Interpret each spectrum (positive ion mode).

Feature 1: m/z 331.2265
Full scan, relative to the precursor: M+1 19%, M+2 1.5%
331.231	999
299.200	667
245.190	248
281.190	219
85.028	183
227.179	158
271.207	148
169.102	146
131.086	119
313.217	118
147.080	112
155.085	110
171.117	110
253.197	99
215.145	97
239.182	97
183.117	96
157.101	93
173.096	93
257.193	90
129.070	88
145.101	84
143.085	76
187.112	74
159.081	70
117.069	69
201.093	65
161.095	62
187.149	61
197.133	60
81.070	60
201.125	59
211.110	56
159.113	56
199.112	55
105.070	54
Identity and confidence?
Level 3: related to the [M+H-2H2O]+ ion of Prostaglandin E2, CCCCCC(O)C=CC1C(O)CC(=O)C1CC=CCCCC(=O)O, with +CH2 (+14.0157 Da). That gives C21H31O3+. The link is tentative. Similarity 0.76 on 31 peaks. Eluted at 12.2 min. Energy setting: 32.
Peak formulas, by exact mass: 81.070 = C6H9+; 105.070 = C8H9+; 117.069 = C9H9+; 129.070 = C10H9+; 131.086 = C10H11+; 143.085 = C11H11+; 145.101 = C11H13+; 147.080 = C10H11O+; 155.085 = C12H11+; 157.101 = C12H13+; 159.081 = C11H11O+; 169.102 = C13H13+; 171.117 = C13H15+; 173.096 = C12H13O+; 183.117 = C14H15+; 187.112 = C13H15O+; 187.149 = C14H19+; 197.133 = C15H17+; 199.112 = C14H15O+; 227.179 = C17H23+; 245.190 = C17H25O+ (C4H6O2 lost); 281.190 = C20H25O+ (CH6O2 lost); 299.200 = C20H27O2+ (CH4O lost); 313.217 = C21H29O2+ (H2O lost)

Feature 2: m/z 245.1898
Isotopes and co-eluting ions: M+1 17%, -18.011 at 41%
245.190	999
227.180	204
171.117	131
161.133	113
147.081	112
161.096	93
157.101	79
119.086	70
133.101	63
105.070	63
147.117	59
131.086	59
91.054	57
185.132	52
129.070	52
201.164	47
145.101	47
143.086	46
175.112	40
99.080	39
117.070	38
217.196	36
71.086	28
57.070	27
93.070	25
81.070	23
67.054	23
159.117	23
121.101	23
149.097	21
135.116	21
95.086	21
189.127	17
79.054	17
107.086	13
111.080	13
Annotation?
Composition C17H25O+; not identified further. (p = 1.00). Eluted at 12.2 min. Energy setting: 32.
Peak formulas, by exact mass: 57.070 = C4H9+; 67.054 = C5H7+; 71.086 = C5H11+; 79.054 = C6H7+; 81.070 = C6H9+; 91.054 = C7H7+; 93.070 = C7H9+; 95.086 = C7H11+; 99.080 = C6H11O+; 105.070 = C8H9+; 107.086 = C8H11+; 111.080 = C7H11O+; 117.070 = C9H9+; 119.086 = C9H11+; 121.101 = C9H13+; 129.070 = C10H9+; 131.086 = C10H11+; 133.101 = C10H13+; 135.116 = C10H15+; 143.086 = C11H11+; 145.101 = C11H13+; 147.081 = C10H11O+ (C7H14 lost); 147.117 = C11H15+ (C6H10O lost); 149.097 = C10H13O+ (C7H12 lost); 157.101 = C12H13+ (C5H12O lost); 159.117 = C12H15+ (C5H10O lost); 161.096 = C11H13O+ (C6H12 lost); 161.133 = C12H17+ (C5H8O lost); 171.117 = C13H15+ (C4H10O lost); 175.112 = C12H15O+ (C5H10 lost); 185.132 = C14H17+ (C3H8O lost); 189.127 = C13H17O+ (C4H8 lost); 201.164 = C15H21+ (C2H4O lost); 217.196 = C16H25+ (CO lost); 227.180 = C17H23+ (H2O lost); 245.190 = precursor

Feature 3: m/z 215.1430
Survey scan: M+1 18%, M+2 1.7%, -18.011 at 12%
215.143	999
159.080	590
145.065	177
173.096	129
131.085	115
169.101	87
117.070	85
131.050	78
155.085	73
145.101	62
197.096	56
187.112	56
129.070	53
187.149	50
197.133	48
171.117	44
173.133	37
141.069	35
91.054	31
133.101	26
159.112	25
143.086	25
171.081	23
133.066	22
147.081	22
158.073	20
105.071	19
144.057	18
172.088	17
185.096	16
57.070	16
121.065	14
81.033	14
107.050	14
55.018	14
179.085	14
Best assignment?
Composition C15H19O+; not identified further. (p = 1.00). Eluted at 12.2 min. Energy setting: 32.
Peak formulas, by exact mass: 91.054 = C7H7+; 117.070 = C9H9+ (C6H10O lost); 129.070 = C10H9+ (C5H10O lost); 131.050 = C9H7O+ (C6H12 lost); 131.085 = C10H11+ (C5H8O lost); 133.101 = C10H13+ (C5H6O lost); 141.069 = C11H9+ (C4H10O lost); 143.086 = C11H11+ (C4H8O lost); 145.065 = C10H9O+ (C5H10 lost); 145.101 = C11H13+ (C4H6O lost); 155.085 = C12H11+ (C3H8O lost); 159.080 = C11H11O+ (C4H8 lost); 169.101 = C13H13+ (C2H6O lost); 171.117 = C13H15+ (C2H4O lost); 173.096 = C12H13O+ (C3H6 lost); 173.133 = C13H17+ (C2H2O lost); 187.112 = C13H15O+ (C2H4 lost); 187.149 = C14H19+ (CO lost); 197.133 = C15H17+ (H2O lost); 215.143 = precursor

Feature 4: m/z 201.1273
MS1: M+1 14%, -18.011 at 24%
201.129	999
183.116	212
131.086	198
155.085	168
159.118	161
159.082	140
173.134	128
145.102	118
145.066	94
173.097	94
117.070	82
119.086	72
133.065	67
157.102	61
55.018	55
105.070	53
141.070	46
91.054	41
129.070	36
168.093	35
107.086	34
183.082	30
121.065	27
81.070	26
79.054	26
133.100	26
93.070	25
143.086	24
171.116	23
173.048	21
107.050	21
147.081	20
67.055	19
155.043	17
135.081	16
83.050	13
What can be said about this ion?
Composition C14H17O+; not identified further. May be an in-source fragment. (p = 0.99). Eluted at 12.2 min. Energy setting: 32.
Peak formulas, by exact mass: 55.018 = C3H3O+; 67.055 = C5H7+; 79.054 = C6H7+; 81.070 = C6H9+; 83.050 = C5H7O+; 91.054 = C7H7+; 93.070 = C7H9+; 105.070 = C8H9+ (C6H8O lost); 107.050 = C7H7O+ (C7H10 lost); 107.086 = C8H11+ (C6H6O lost); 117.070 = C9H9+ (C5H8O lost); 119.086 = C9H11+ (C5H6O lost); 121.065 = C8H9O+ (C6H8 lost); 129.070 = C10H9+ (C4H8O lost); 131.086 = C10H11+ (C4H6O lost); 133.065 = C9H9O+ (C5H8 lost); 135.081 = C9H11O+ (C5H6 lost); 141.070 = C11H9+ (C3H8O lost); 143.086 = C11H11+ (C3H6O lost); 145.066 = C10H9O+ (C4H8 lost); 145.102 = C11H13+ (C3H4O lost); 147.081 = C10H11O+ (C4H6 lost); 155.085 = C12H11+ (C2H6O lost); 157.102 = C12H13+ (C2H4O lost); 159.118 = C12H15+ (C2H2O lost); 168.093 = C13H12+•; 171.116 = C13H15+ (CH2O lost); 173.097 = C12H13O+ (C2H4 lost); 183.116 = C14H15+ (H2O lost); 201.129 = precursor

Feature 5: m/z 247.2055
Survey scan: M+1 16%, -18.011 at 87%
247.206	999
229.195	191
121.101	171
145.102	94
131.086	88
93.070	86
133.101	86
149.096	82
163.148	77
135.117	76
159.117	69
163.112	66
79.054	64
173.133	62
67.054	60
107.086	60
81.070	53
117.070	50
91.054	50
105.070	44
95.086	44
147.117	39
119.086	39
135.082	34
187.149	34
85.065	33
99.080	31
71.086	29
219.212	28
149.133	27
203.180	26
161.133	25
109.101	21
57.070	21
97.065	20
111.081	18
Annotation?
Composition C17H27O+; not identified further. (p = 1.00). Eluted at 12.2 min. Energy setting: 32.
Peak formulas, by exact mass: 57.070 = C4H9+; 67.054 = C5H7+; 71.086 = C5H11+; 79.054 = C6H7+; 81.070 = C6H9+; 85.065 = C5H9O+; 91.054 = C7H7+; 93.070 = C7H9+; 95.086 = C7H11+; 97.065 = C6H9O+; 99.080 = C6H11O+; 105.070 = C8H9+; 107.086 = C8H11+; 109.101 = C8H13+; 111.081 = C7H11O+; 117.070 = C9H9+; 119.086 = C9H11+; 121.101 = C9H13+; 131.086 = C10H11+; 133.101 = C10H13+; 135.117 = C10H15+; 145.102 = C11H13+; 147.117 = C11H15+; 149.096 = C10H13O+ (C7H14 lost); 149.133 = C11H17+ (C6H10O lost); 159.117 = C12H15+ (C5H12O lost); 161.133 = C12H17+ (C5H10O lost); 163.112 = C11H15O+ (C6H12 lost); 163.148 = C12H19+ (C5H8O lost); 173.133 = C13H17+ (C4H10O lost); 187.149 = C14H19+ (C3H8O lost); 203.180 = C15H23+ (C2H4O lost); 219.212 = C16H27+ (CO lost); 229.195 = C17H25+ (H2O lost); 247.206 = precursor

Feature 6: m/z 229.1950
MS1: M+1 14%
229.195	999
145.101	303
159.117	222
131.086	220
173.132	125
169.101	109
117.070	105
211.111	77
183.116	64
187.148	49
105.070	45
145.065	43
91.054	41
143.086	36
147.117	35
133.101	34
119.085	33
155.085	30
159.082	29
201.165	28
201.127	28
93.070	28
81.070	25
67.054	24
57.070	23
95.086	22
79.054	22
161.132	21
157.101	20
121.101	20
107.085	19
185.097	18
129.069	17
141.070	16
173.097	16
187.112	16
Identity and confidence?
Composition C17H25+; not identified further. (p = 1.00). Eluted at 12.2 min. Energy setting: 32.
Peak formulas, by exact mass: 57.070 = C4H9+; 67.054 = C5H7+; 79.054 = C6H7+; 81.070 = C6H9+; 91.054 = C7H7+; 93.070 = C7H9+; 95.086 = C7H11+; 105.070 = C8H9+; 107.085 = C8H11+; 117.070 = C9H9+; 119.085 = C9H11+; 121.101 = C9H13+; 129.069 = C10H9+; 131.086 = C10H11+ (C7H14 lost); 133.101 = C10H13+ (C7H12 lost); 143.086 = C11H11+ (C6H14 lost); 145.101 = C11H13+ (C6H12 lost); 147.117 = C11H15+ (C6H10 lost); 157.101 = C12H13+ (C5H12 lost); 159.117 = C12H15+ (C5H10 lost); 161.132 = C12H17+ (C5H8 lost); 173.132 = C13H17+ (C4H8 lost); 187.148 = C14H19+ (C3H6 lost); 201.165 = C15H21+ (C2H4 lost); 229.195 = precursor

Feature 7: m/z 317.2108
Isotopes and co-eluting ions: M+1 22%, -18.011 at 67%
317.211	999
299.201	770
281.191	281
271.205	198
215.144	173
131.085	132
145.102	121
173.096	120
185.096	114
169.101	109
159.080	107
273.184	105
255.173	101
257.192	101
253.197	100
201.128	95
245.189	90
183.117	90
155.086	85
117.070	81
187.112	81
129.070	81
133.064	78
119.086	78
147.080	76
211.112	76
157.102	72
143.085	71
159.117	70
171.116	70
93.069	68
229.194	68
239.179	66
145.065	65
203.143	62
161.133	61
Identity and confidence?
Composition C20H29O3+; not identified further. May be an in-source fragment. (p = 1.00). Eluted at 12.2 min. Energy setting: 32.
Peak formulas, by exact mass: 93.069 = C7H9+; 117.070 = C9H9+; 119.086 = C9H11+; 129.070 = C10H9+; 131.085 = C10H11+; 133.064 = C9H9O+; 143.085 = C11H11+; 145.065 = C10H9O+; 145.102 = C11H13+; 147.080 = C10H11O+; 155.086 = C12H11+; 157.102 = C12H13+; 159.080 = C11H11O+; 159.117 = C12H15+; 161.133 = C12H17+; 169.101 = C13H13+; 171.116 = C13H15+; 173.096 = C12H13O+; 183.117 = C14H15+; 185.096 = C13H13O+; 187.112 = C13H15O+; 201.128 = C14H17O+; 203.143 = C14H19O+; 215.144 = C15H19O+; 239.179 = C18H23+ (C2H6O3 lost); 245.189 = C17H25O+ (C3H4O2 lost); 271.205 = C19H27O+ (CH2O2 lost); 273.184 = C18H25O2+ (C2H4O lost); 281.191 = C20H25O+ (2 H2O lost); 299.201 = C20H27O2+ (H2O lost); 317.211 = precursor

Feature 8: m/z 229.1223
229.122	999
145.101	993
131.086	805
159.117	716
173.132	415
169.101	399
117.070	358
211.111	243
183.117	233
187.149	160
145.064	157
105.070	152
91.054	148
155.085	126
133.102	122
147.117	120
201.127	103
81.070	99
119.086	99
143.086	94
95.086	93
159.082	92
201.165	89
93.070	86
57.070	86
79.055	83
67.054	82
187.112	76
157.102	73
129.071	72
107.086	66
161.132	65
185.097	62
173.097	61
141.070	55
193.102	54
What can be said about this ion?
Composition C15H17O2+; not identified further. (p = 1.00). Eluted at 12.2 min. Energy setting: 32.
Peak formulas, by exact mass: 57.070 = C4H9+; 67.054 = C5H7+; 79.055 = C6H7+; 81.070 = C6H9+; 91.054 = C7H7+; 93.070 = C7H9+; 95.086 = C7H11+; 105.070 = C8H9+; 107.086 = C8H11+; 117.070 = C9H9+; 119.086 = C9H11+; 129.071 = C10H9+; 131.086 = C10H11+ (C5H6O2 lost); 133.102 = C10H13+ (C5H4O2 lost); 141.070 = C11H9+ (C4H8O2 lost); 143.086 = C11H11+ (C4H6O2 lost); 145.064 = C10H9O+ (C5H8O lost); 145.101 = C11H13+ (C4H4O2 lost); 147.117 = C11H15+ (C4H2O2 lost); 155.085 = C12H11+ (C3H6O2 lost); 157.102 = C12H13+ (C3H4O2 lost); 159.117 = C12H15+ (C3H2O2 lost); 169.101 = C13H13+ (C2H4O2 lost); 173.097 = C12H13O+ (C3H4O lost); 173.132 = C13H17+ (C2O2 lost); 183.117 = C14H15+ (CH2O2 lost); 185.097 = C13H13O+ (C2H4O lost); 187.112 = C13H15O+ (C2H2O lost); 193.102 = C15H13+ (2 H2O lost); 201.127 = C14H17O+ (CO lost); 211.111 = C15H15O+ (H2O lost); 229.122 = precursor

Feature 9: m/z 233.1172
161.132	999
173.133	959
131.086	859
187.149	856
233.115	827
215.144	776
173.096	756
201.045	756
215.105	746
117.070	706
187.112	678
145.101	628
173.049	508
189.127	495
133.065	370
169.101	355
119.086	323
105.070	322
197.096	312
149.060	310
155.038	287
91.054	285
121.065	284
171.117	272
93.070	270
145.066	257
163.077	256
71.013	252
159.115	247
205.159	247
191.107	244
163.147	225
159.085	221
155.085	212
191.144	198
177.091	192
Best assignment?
Composition C14H17O3+; not identified further. (p = 1.00). Eluted at 12.2 min. Energy setting: 32.
Peak formulas, by exact mass: 71.013 = C3H3O2+; 91.054 = C7H7+; 93.070 = C7H9+; 105.070 = C8H9+; 117.070 = C9H9+; 119.086 = C9H11+; 121.065 = C8H9O+; 131.086 = C10H11+; 133.065 = C9H9O+; 145.066 = C10H9O+ (C4H8O2 lost); 145.101 = C11H13+ (C3H4O3 lost); 149.060 = C9H9O2+ (C5H8O lost); 155.085 = C12H11+ (C2H6O3 lost); 161.132 = C12H17+ (C2O3 lost); 169.101 = C13H13+ (CH2O2 + H2O lost); 171.117 = C13H15+ (CH2O3 lost); 173.096 = C12H13O+ (C2H4O2 lost); 177.091 = C11H13O2+ (C3H4O lost); 187.112 = C13H15O+ (CH2O2 lost); 189.127 = C13H17O+ (CO2 lost); 191.107 = C12H15O2+ (C2H2O lost); 197.096 = C14H13O+ (2 H2O lost); 233.115 = precursor

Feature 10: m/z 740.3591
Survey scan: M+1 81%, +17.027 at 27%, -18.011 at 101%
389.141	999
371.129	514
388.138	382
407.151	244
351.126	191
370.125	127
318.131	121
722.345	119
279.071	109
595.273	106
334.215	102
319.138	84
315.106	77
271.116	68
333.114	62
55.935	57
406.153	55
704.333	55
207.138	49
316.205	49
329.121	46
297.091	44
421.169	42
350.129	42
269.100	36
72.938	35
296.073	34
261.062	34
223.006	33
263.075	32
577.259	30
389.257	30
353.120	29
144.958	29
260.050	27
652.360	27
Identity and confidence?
C40H47FN7O6+ fits the precursor and fragments; [M+H]+ of C40H46FN7O6. Structure not assigned. Eluted at 12.2 min. Energy setting: 32.
Peak formulas, by exact mass: 207.138 = C13H19O2+; 279.071 = C9H9N7O4+•; 297.091 = C21H13O2+; 318.131 = C13H16N7O3+; 350.129 = C23H16N3O+; 351.126 = C19H16FN4O2+; 722.345 = C40H45FN7O5+ (H2O lost)

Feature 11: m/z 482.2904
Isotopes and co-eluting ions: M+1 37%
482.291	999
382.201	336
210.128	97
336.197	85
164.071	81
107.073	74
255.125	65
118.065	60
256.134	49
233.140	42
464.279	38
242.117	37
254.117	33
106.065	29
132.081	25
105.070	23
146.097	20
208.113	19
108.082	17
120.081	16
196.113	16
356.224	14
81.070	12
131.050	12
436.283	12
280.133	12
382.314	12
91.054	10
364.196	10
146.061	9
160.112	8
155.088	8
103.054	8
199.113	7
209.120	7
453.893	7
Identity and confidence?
Composition C29H40NO5+; not identified further. (p = 0.98). Eluted at 12.2 min. Energy setting: 32.
Peak formulas, by exact mass: 105.070 = C8H9+; 106.065 = C7H8N+; 107.073 = C7H9N+•; 108.082 = C7H10N+; 118.065 = C8H8N+; 120.081 = C8H10N+; 132.081 = C9H10N+; 146.097 = C10H12N+; 164.071 = C9H10NO2+; 196.113 = C14H14N+; 208.113 = C15H14N+; 210.128 = C15H16N+; 255.125 = C16H17NO2+•; 256.134 = C16H18NO2+; 336.197 = C22H26NO2+; 382.201 = C23H28NO4+; 464.279 = C29H38NO4+ (H2O lost); 482.291 = precursor

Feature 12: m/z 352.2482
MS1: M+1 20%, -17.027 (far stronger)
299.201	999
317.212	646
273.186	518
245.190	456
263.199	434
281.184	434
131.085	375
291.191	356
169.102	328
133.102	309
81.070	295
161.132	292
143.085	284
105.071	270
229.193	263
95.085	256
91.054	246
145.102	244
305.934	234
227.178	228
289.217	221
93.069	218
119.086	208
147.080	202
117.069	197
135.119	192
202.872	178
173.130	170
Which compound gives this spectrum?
C20H34NO4+; most likely C20H30O4 as [M+NH4]+. No structure assigned. (p = 0.92). Eluted at 12.2 min. Energy setting: 32.
Possible structures for C20H30O4 [M+NH4]+ (probability): 19% PGE2 1,15-lactone, CCCCCC1C=CC2C(O)CC(=O)C2CC=CCCCC(=O)O1; 10% CCCCCC1C=CC2OC3CC(O3)C2CC=CCCCC(=O)O1; 9% CCCCCC(O)C=CC1C(=O)CC2OC(=O)CCCC=CCC21; 62% none of these
Peak formulas, by exact mass: 81.070 = C6H9+; 91.054 = C7H7+; 93.069 = C7H9+; 95.085 = C7H11+; 105.071 = C8H9+; 119.086 = C9H11+; 131.085 = C10H11+; 133.102 = C10H13+; 143.085 = C11H11+; 145.102 = C11H13+; 161.132 = C12H17+; 169.102 = C13H13+; 245.190 = C17H25O+; 273.186 = C18H25O2+ (C2H9NO2 lost); 289.217 = C19H29O2+ (CH5NO2 lost); 299.201 = C20H27O2+ (2 H2O + NH3 lost); 317.212 = C20H29O3+ (H2O + NH3 lost)

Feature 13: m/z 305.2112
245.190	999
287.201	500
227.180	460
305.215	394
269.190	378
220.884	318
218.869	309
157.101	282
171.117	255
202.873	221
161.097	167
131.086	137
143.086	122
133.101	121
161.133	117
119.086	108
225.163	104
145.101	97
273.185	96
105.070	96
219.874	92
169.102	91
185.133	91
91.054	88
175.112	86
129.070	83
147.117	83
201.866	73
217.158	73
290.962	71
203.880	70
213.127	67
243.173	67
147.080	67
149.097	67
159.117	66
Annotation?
Composition C19H29O3+; not identified further. (p = 1.00). Eluted at 12.3 min. Energy setting: 32.
Peak formulas, by exact mass: 91.054 = C7H7+; 105.070 = C8H9+; 119.086 = C9H11+; 129.070 = C10H9+; 131.086 = C10H11+; 133.101 = C10H13+; 143.086 = C11H11+; 145.101 = C11H13+; 147.080 = C10H11O+; 147.117 = C11H15+; 149.097 = C10H13O+; 157.101 = C12H13+; 159.117 = C12H15+; 161.097 = C11H13O+; 161.133 = C12H17+; 171.117 = C13H15+; 175.112 = C12H15O+; 185.133 = C14H17+; 217.158 = C15H21O+ (C4H8O2 lost); 227.180 = C17H23+ (C2H6O3 lost); 245.190 = C17H25O+ (C2H4O2 lost); 269.190 = C19H25O+ (2 H2O lost); 273.185 = C18H25O2+ (CH4O lost); 287.201 = C19H27O2+ (H2O lost)

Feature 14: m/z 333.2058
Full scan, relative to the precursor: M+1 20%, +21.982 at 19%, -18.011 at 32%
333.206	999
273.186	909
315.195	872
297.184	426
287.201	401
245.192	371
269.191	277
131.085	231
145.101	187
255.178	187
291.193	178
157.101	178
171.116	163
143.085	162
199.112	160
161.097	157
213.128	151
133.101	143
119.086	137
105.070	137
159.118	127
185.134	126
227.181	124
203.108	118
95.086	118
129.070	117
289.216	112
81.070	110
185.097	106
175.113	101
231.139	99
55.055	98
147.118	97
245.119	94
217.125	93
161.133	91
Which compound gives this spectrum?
Composition C20H29O4+; not identified further. (p = 0.99). Eluted at 12.3 min. Energy setting: 32.
Peak formulas, by exact mass: 55.055 = C4H7+; 81.070 = C6H9+; 95.086 = C7H11+; 105.070 = C8H9+; 119.086 = C9H11+; 129.070 = C10H9+; 131.085 = C10H11+; 133.101 = C10H13+; 143.085 = C11H11+; 145.101 = C11H13+; 147.118 = C11H15+; 157.101 = C12H13+; 159.118 = C12H15+; 161.097 = C11H13O+; 161.133 = C12H17+; 171.116 = C13H15+; 175.113 = C12H15O+; 185.097 = C13H13O+; 199.112 = C14H15O+; 213.128 = C15H17O+; 231.139 = C15H19O2+; 269.191 = C19H25O+ (CH2O2 + H2O lost); 273.186 = C18H25O2+ (C2H4O2 lost); 287.201 = C19H27O2+ (CH2O2 lost); 289.216 = C19H29O2+ (CO2 lost); 297.184 = C20H25O2+ (2 H2O lost); 315.195 = C20H27O3+ (H2O lost); 333.206 = precursor

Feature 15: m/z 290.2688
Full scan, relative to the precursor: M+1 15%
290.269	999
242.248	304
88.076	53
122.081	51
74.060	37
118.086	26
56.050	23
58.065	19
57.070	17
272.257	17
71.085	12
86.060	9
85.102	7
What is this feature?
Composition C16H36NO3+; not identified further. (p = 0.99). Eluted at 12.3 min. Energy setting: 32.
Peak formulas, by exact mass: 56.050 = C3H6N+; 57.070 = C4H9+; 58.065 = C3H8N+; 71.085 = C5H11+; 74.060 = C3H8NO+; 88.076 = C4H10NO+; 118.086 = C5H12NO2+; 122.081 = C4H12NO3+; 242.248 = C15H32NO+ (CH4O2 lost); 290.269 = precursor

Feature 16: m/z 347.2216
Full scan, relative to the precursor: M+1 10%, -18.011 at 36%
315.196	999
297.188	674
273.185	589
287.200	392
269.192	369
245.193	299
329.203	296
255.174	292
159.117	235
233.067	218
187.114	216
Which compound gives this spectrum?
Composition C21H31O4+; not identified further. (p = 0.96). Eluted at 12.3 min. Energy setting: 32.
Peak formulas, by exact mass: 159.117 = C12H15+; 255.174 = C18H23O+ (C3H8O3 lost); 273.185 = C18H25O2+ (C3H6O2 lost); 287.200 = C19H27O2+ (C2H4O2 lost); 315.196 = C20H27O3+ (CH4O lost)

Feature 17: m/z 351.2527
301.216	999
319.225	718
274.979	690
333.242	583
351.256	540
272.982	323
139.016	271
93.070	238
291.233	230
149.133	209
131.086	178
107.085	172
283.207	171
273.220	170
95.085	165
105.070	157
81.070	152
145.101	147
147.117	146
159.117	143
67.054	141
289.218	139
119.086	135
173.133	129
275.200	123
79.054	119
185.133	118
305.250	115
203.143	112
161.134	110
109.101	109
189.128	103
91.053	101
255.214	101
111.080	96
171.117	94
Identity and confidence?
Composition C21H35O4+; not identified further. (p = 1.00). Eluted at 12.4 min. Energy setting: 32.
Peak formulas, by exact mass: 67.054 = C5H7+; 79.054 = C6H7+; 81.070 = C6H9+; 91.053 = C7H7+; 93.070 = C7H9+; 95.085 = C7H11+; 105.070 = C8H9+; 107.085 = C8H11+; 109.101 = C8H13+; 111.080 = C7H11O+; 119.086 = C9H11+; 131.086 = C10H11+; 145.101 = C11H13+; 147.117 = C11H15+; 149.133 = C11H17+; 159.117 = C12H15+; 171.117 = C13H15+; 173.133 = C13H17+; 185.133 = C14H17+; 189.128 = C13H17O+; 203.143 = C14H19O+; 275.200 = C18H27O2+ (C3H8O2 lost); 283.207 = C20H27O+ (CH8O3 lost); 301.216 = C20H29O2+ (CH6O2 lost); 333.242 = C21H33O3+ (H2O lost); 351.256 = precursor

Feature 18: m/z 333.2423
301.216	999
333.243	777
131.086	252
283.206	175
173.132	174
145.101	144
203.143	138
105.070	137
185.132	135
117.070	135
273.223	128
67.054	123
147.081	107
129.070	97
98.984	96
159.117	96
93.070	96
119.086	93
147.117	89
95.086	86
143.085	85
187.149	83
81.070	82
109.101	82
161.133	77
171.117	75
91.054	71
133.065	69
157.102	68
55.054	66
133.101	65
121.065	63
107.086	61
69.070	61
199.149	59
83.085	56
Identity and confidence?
Composition C21H33O3+; not identified further. (p = 1.00). Eluted at 12.4 min. Energy setting: 32.
Possible structures (probability): 20% CCCCCC(O)C=CC1C(=O)C=CC1CCCCCCC(=O)OC as [M+H-H2O]+; 5% CCCCCC=CC=C1C=CC(=O)C1CCCCCCC(=O)OC as [M+H]+ (in silico); 3% Prostaglandin A1 methyl ester, CCCCCC(O)C=CC1C=CC(=O)C1CCCCCCC(=O)OC as [M+H-H2O]+; 72% none of these
Peak formulas, by exact mass: 55.054 = C4H7+; 67.054 = C5H7+; 69.070 = C5H9+; 81.070 = C6H9+; 83.085 = C6H11+; 91.054 = C7H7+; 93.070 = C7H9+; 95.086 = C7H11+; 105.070 = C8H9+; 107.086 = C8H11+; 109.101 = C8H13+; 117.070 = C9H9+; 119.086 = C9H11+; 121.065 = C8H9O+; 129.070 = C10H9+; 131.086 = C10H11+; 133.065 = C9H9O+; 133.101 = C10H13+; 143.085 = C11H11+; 145.101 = C11H13+; 147.081 = C10H11O+; 147.117 = C11H15+; 157.102 = C12H13+; 159.117 = C12H15+; 161.133 = C12H17+; 171.117 = C13H15+; 173.132 = C13H17+; 185.132 = C14H17+; 187.149 = C14H19+; 199.149 = C15H19+; 203.143 = C14H19O+; 283.206 = C20H27O+ (CH6O2 lost); 301.216 = C20H29O2+ (CH4O lost); 333.243 = precursor

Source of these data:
Mass spectrometer: Thermo Q Exactive HF-X Orbitrap
Sample metadata: run type: pooled QC; chromatography: Reversed phase; Acquity UPLC HSS T3 C18 (100 x 2.1mm, 1.8um); material: Seminal plasma
Dataset: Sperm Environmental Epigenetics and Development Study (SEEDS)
